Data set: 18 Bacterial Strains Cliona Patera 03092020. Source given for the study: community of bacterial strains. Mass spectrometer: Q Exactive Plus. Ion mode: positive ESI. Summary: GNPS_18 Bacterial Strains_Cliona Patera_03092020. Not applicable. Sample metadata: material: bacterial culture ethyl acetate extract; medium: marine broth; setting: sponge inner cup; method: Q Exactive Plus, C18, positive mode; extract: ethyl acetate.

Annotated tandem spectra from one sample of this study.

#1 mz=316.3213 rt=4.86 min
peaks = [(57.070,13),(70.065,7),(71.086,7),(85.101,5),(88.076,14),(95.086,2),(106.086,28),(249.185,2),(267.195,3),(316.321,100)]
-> Composition C19H42NO2+; not identified further.
Peak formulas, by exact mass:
  57.070 C4H9+
  71.086 C5H11+
  85.101 C6H13+
  95.086 C7H11+
  316.321 C19H42NO2+ precursor

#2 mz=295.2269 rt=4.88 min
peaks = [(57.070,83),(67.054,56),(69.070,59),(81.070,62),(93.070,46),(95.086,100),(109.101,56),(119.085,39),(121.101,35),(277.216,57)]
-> Composition C18H31O3+; not identified further.
Peak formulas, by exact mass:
  57.070 C4H9+
  67.054 C5H7+
  69.070 C5H9+
  81.070 C6H9+
  93.070 C7H9+
  95.086 C7H11+
  109.101 C8H13+
  119.085 C9H11+
  277.216 C18H29O2+ (loss of H2O)

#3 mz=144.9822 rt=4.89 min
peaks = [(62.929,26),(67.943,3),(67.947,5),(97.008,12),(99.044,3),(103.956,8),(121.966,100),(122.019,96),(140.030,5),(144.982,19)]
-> No confident match or formula.

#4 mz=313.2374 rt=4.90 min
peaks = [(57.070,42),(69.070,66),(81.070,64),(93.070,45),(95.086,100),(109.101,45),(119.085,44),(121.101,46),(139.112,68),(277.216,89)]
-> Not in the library, but it fragments like FA 18:1;O2 offset by -2.0157 = -H2. That gives C18H32O4 ([M+H]+). Likely change: two fewer hydrogens (one more ring or double bond). The formula is firmer than the structure.
Peak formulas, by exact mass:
  57.070 C4H9+
  69.070 C5H9+
  81.070 C6H9+
  93.070 C7H9+
  95.086 C7H11+
  109.101 C8H13+
  119.085 C9H11+
  139.112 C9H15O+
  277.216 C18H29O2+ (loss of 2 H2O)

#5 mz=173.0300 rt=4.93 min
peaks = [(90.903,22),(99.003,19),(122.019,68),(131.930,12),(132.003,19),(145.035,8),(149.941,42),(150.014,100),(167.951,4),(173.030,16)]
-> No annotation.

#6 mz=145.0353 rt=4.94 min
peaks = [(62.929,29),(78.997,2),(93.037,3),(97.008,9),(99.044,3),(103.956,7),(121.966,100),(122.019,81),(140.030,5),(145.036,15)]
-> Unknown.

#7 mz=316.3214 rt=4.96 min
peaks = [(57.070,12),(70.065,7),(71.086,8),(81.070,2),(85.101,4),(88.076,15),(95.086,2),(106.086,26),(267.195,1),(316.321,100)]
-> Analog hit: 2,2'-(Tetradecylimino)diethanol | CCCCCCCCCCCCCCN(CCO)CCO | [M+H]+ | delta +14.0157 | +CH2. Formula C19H41NO2, [M+H]+. Likely change: one more CH2 (methylated form or homolog). Treat the relationship as a lead only.
Peak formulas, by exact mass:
  57.070 C4H9+
  70.065 C4H8N+
  71.086 C5H11+
  85.101 C6H13+
  88.076 C4H10NO+
  106.086 C4H12NO2+
  316.321 C19H42NO2+ precursor

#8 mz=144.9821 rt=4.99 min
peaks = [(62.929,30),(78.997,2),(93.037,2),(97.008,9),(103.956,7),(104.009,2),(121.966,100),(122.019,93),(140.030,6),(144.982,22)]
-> Unassigned.

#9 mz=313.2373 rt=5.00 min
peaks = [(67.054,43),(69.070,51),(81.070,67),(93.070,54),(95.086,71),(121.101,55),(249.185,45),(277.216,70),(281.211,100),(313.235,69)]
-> No confident match or formula.

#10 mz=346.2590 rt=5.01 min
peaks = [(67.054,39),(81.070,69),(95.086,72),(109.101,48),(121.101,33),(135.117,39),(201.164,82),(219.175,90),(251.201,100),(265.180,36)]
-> Ion C18H36NO5+, likely [M+NH4]+ of C18H32O5; structure open.
Peak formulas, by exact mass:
  67.054 C5H7+
  81.070 C6H9+
  95.086 C7H11+
  109.101 C8H13+
  135.117 C10H15+
  201.164 C15H21+
  219.175 C15H23O+
  251.201 C16H27O2+ (loss of C2H9NO3)
  265.180 C16H25O3+ (loss of C2H11NO2)

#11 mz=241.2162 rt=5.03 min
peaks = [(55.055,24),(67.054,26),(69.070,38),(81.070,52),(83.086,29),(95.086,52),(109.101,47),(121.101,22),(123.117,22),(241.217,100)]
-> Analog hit: FA 16:1 | [M+H]+ | delta -14.0157 | -CH2. Likely C15H28O2, observed as [M+H]+. Suggests one CH2 fewer (demethylated form or lower homolog). The link is tentative.
Peak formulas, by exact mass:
  55.055 C4H7+
  67.054 C5H7+
  69.070 C5H9+
  81.070 C6H9+
  83.086 C6H11+
  95.086 C7H11+
  109.101 C8H13+
  123.117 C9H15+
  241.217 C15H29O2+ precursor

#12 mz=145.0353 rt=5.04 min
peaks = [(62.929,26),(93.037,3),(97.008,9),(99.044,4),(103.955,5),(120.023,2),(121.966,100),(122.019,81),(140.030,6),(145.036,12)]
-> No annotation.

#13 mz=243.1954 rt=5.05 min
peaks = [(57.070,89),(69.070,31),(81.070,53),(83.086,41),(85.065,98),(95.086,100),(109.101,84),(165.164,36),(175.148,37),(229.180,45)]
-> Ion C14H27O3+, likely [M+H]+ of C14H26O3; structure open.
Structure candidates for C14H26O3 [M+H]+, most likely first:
  methyl 11-oxotridecanoate, CCC(=O)CCCCCCCCCC(=O)OC: 14%
  something else: 86%
Peak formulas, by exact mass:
  57.070 C4H9+
  69.070 C5H9+
  81.070 C6H9+
  83.086 C6H11+
  85.065 C5H9O+
  95.086 C7H11+
  109.101 C8H13+
  165.164 C12H21+ (loss of C2H6O3)
  175.148 C13H19+ (loss of CH8O3)
  229.180 C13H25O3+ (loss of CH2)

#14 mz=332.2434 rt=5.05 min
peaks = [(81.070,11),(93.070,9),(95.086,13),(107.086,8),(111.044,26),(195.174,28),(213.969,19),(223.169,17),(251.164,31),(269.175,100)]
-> Ion C17H34NO5+, likely [M+NH4]+ of C17H30O5; structure open.
Peak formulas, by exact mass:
  81.070 C6H9+
  93.070 C7H9+
  95.086 C7H11+
  107.086 C8H11+
  111.044 C6H7O2+
  195.174 C13H23O+
  223.169 C14H23O2+
  251.164 C15H23O3+ (loss of C2H11NO2)
  269.175 C15H25O4+ (loss of C2H9NO)

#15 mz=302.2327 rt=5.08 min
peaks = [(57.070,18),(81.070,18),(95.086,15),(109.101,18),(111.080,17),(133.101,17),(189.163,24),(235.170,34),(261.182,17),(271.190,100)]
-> Ion C16H32NO4+, likely [M+NH4]+ of C16H28O4; structure open.
Peak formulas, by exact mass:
  57.070 C4H9+
  81.070 C6H9+
  95.086 C7H11+
  109.101 C8H13+
  111.080 C7H11O+
  133.101 C10H13+
  189.163 C14H21+
  235.170 C15H23O2+ (loss of CH9NO2)
  271.190 C15H27O4+ (loss of CH5N)

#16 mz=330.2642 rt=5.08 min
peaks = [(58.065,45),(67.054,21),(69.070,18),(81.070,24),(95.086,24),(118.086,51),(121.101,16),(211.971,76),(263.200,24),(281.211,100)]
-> Composition C18H36NO4+; not identified further.
Peak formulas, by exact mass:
  67.054 C5H7+
  69.070 C5H9+
  81.070 C6H9+
  95.086 C7H11+
  263.200 C17H27O2+ (loss of CH9NO2)
  281.211 C17H29O3+ (loss of CH7NO)

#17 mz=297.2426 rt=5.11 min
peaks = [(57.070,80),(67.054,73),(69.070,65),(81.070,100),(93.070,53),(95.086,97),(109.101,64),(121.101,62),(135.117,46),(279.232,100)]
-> Composition C18H33O3+; not identified further.
Peak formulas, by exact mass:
  57.070 C4H9+
  67.054 C5H7+
  69.070 C5H9+
  81.070 C6H9+
  93.070 C7H9+
  95.086 C7H11+
  109.101 C8H13+
  135.117 C10H15+
  279.232 C18H31O2+ (loss of H2O)

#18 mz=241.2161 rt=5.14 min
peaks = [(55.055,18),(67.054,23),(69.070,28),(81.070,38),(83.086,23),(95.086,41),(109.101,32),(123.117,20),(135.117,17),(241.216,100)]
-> Composition C15H29O2+; not identified further.
Peak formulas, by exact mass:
  55.055 C4H7+
  67.054 C5H7+
  69.070 C5H9+
  81.070 C6H9+
  83.086 C6H11+
  95.086 C7H11+
  109.101 C8H13+
  123.117 C9H15+
  241.216 C15H29O2+ precursor

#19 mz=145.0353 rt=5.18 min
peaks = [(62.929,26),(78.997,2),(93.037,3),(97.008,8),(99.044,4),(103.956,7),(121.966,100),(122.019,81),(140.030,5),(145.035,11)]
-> No annotation.

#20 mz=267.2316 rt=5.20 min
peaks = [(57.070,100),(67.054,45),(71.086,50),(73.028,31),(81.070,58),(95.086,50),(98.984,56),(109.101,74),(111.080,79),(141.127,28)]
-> Composition C17H31O2+; not identified further.
Peak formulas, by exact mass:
  57.070 C4H9+
  67.054 C5H7+
  71.086 C5H11+
  73.028 C3H5O2+
  81.070 C6H9+
  95.086 C7H11+
  109.101 C8H13+
  111.080 C7H11O+
  141.127 C9H17O+
